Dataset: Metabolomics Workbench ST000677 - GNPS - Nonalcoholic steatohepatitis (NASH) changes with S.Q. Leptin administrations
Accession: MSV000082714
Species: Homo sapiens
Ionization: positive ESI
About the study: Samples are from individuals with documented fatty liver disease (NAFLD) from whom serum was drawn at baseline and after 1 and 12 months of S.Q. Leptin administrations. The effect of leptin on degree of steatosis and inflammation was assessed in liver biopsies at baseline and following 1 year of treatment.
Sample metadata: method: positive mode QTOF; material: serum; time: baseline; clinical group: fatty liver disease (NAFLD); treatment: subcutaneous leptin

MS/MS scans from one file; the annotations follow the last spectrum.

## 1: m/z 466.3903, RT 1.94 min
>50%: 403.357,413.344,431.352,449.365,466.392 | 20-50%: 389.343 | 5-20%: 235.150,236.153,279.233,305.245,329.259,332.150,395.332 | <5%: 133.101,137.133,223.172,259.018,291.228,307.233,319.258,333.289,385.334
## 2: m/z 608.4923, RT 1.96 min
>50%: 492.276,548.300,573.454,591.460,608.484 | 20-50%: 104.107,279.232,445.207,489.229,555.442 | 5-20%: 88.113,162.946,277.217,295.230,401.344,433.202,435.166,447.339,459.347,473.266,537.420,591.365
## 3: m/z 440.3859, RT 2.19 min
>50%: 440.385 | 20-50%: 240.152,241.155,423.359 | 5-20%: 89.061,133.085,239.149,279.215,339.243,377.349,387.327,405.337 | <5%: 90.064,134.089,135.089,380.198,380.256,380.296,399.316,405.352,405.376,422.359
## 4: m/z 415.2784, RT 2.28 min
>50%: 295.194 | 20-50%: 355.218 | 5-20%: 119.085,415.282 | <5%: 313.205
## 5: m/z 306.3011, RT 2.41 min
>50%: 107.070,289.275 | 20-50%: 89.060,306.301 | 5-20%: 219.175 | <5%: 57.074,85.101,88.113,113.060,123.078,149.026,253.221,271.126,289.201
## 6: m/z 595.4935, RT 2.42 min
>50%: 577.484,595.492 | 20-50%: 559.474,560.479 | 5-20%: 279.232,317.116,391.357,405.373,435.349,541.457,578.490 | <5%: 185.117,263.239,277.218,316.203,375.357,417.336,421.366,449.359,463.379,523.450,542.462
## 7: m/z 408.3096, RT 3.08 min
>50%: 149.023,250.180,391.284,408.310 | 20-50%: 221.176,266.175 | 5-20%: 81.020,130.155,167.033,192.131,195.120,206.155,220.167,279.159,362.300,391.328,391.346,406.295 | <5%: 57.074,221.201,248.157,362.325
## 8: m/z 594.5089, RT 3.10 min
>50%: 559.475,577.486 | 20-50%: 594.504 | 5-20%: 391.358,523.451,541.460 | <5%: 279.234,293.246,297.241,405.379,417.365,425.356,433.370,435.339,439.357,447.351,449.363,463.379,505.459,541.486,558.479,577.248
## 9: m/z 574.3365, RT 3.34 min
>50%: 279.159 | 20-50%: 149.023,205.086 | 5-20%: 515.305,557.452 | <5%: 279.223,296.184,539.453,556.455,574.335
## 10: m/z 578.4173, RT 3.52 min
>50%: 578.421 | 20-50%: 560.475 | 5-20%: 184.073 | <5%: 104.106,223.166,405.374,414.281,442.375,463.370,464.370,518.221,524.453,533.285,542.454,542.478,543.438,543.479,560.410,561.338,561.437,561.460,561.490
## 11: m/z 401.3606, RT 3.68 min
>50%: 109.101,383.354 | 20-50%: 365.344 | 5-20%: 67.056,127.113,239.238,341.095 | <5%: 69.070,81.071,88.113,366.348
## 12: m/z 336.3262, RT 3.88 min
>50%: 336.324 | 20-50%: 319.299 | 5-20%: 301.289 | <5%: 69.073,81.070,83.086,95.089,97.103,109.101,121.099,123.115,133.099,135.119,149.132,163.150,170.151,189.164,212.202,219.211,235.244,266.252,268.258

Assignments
1 (466.3903): Tentative composition C28H52NO4+.
Peaks:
  235.150: C18H19+
  279.233: C18H31O2+
  389.343: C26H45O2+ (loss of C2H7NO2)
  395.332: C28H43O+ (loss of H9NO3)
  403.357: C27H47O2+ (loss of CH5NO2)
  413.344: C28H45O2+ (loss of 2 H2O + NH3)
  431.352: C28H47O3+ (loss of H2O + NH3)
  449.365: C28H49O4+ (loss of NH3)
  466.392: C28H52NO4+ (precursor)
2 (608.4923): Ion formula C36H66NO6+; adduct and structure open.
Peaks:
  277.217: C18H29O2+
  279.232: C18H31O2+
  295.230: C21H29N+•
  401.344: C27H45O2+
  555.442: C36H59O4+ (loss of 2 H2O + NH3)
  573.454: C36H61O5+ (loss of H2O + NH3)
  591.460: C36H63O6+ (loss of NH3)
  608.484: C36H66NO6+ (precursor)
3 (440.3859): No annotation.
4 (415.2784): Unknown.
5 (306.3011): Ion C17H40NO3+, likely [M+NH4]+ of C17H36O3; structure open. Class: Organooxygen compounds.
Structure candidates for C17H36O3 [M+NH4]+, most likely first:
  2-(2-tridecoxyethoxy)ethanol, CCCCCCCCCCCCCOCCOCCO, p=0.44
  2-[2-(11-methyldodecoxy)ethoxy]ethanol, CC(C)CCCCCCCCCCOCCOCCO, p=0.03
  not listed, p=0.53
Peaks:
  107.070: C4H11O3+
  289.275: C17H37O3+ (loss of NH3)
  306.301: C17H40NO3+ (precursor)
6 (595.4935): Ion formula C36H67O6+; adduct and structure open.
Peaks:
  279.232: C18H31O2+
  391.357: C26H47O2+
  405.373: C27H49O2+
  435.349: C27H47O4+
  559.474: C36H63O4+ (loss of 2 H2O)
  560.479: C36H64O4+•
  577.484: C36H65O5+ (loss of H2O)
  595.492: C36H67O6+ (precursor)
7 (408.3096): Ion formula C24H42NO4+; adduct and structure open. Class: Benzene and substituted derivatives.
Peaks:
  149.023: C8H5O3+
  167.033: C8H7O4+
  206.155: C13H20NO+
  221.176: C14H23NO+•
  250.180: C15H24NO2+
  266.175: C15H24NO3+
  279.159: C16H23O4+
  391.284: C24H39O4+ (loss of NH3)
  408.310: C24H42NO4+ (precursor)
8 (594.5089): Ion C36H68NO5+, likely [M+NH4]+ of C36H64O5; structure open.
Peaks:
  391.358: C26H47O2+
  523.451: C36H59O2+ (loss of H9NO3)
  541.460: C36H61O3+ (loss of 2 H2O + NH3)
  559.475: C36H63O4+ (loss of H2O + NH3)
  577.486: C36H65O5+ (loss of NH3)
  594.504: C36H68NO5+ (precursor)
9 (574.3365): Ion formula C32H48NO8+; adduct and structure open. This ion alone may not settle the call.
Peaks:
  149.023: C8H5O3+
  205.086: C12H13O3+
  279.159: C16H23O4+
  574.335: C32H48NO8+ (precursor)
10 (578.4173): lysophosphatidylcholine; LPC 22:1; C30H60NO7P; [M+H]+.
Peaks:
  184.073: C5H15NO4P+
  405.374: C27H49O2+
  560.410: C30H59NO6P+ (loss of H2O)
  578.421: C30H61NO7P+ (precursor)
11 (401.3606): Ion C24H49O4+, likely [M+H]+ of C24H48O4; structure open. Class: Fatty Acyls.
Peaks:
  109.101: C8H13+
  239.238: C16H31O+
  383.354: C24H47O3+ (loss of H2O)
12 (336.3262): Ion formula C22H42NO+; adduct and structure open.
Peaks:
  81.070: C6H9+
  83.086: C6H11+
  109.101: C8H13+
  149.132: C11H17+
  212.202: C13H26NO+
  219.211: C16H27+
  301.289: C22H37+ (loss of H2O + NH3)
  319.299: C22H39O+ (loss of NH3)
  336.324: C22H42NO+ (precursor)
